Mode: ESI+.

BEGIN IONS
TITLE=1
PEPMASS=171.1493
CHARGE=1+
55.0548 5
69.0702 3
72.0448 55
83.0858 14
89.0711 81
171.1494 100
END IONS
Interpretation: Likely formula C9H18N2O ([M+H]+, ion C9H19N2O+). Estimated probability 0.90. Elutes at 409 s.
Possible structures for C9H18N2O [M+H]+ (probability): 3-Cyclohexyl-1,1-dimethylurea, CN(C)C(=O)NC1CCCCC1 (0.28); none of these (0.72)

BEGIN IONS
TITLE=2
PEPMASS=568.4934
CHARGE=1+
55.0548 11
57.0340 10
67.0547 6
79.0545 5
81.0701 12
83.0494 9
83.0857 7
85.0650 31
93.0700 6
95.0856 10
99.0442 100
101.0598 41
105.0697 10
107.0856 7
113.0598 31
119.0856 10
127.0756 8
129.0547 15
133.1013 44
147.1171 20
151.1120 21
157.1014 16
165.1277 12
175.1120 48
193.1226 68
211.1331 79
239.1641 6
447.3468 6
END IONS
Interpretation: Ion C34H66NO5+; neutral C34H62O5, RDBE 4; structure open. Elutes at 427 s.

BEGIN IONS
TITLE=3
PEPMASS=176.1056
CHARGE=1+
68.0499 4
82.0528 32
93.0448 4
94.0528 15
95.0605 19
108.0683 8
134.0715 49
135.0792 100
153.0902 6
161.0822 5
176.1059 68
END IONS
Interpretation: Unknown. Elutes at 415 s.

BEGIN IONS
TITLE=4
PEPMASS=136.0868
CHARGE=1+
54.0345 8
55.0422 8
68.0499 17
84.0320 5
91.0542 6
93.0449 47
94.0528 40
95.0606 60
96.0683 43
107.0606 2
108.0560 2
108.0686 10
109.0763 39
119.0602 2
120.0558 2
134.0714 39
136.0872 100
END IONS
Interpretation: Fragment formulas: 109.0763 C6H9N2+, 95.0606 C5H7N2+, 93.0449 C5H5N2+, 68.0499 C4H6N+, 54.0345 C3H4N+. Composition C7H10N3+; not identified further. Estimated probability 1.00. Elutes at 405 s.

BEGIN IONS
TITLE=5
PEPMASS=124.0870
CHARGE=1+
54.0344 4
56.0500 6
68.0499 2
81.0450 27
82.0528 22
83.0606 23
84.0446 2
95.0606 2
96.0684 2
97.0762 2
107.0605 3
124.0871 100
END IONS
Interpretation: Composition C6H10N3+; not identified further. Estimated probability 1.00. Elutes at 424 s.

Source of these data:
Species: Homo sapiens
Instrument: Q Exactive
This injection: material: vagina; method: C18 positive ESI, Q Exactive; clinical group: healthy; extract: ethanol-water (9:1)
Title: Amerindians UrbanizationGradient
Accession: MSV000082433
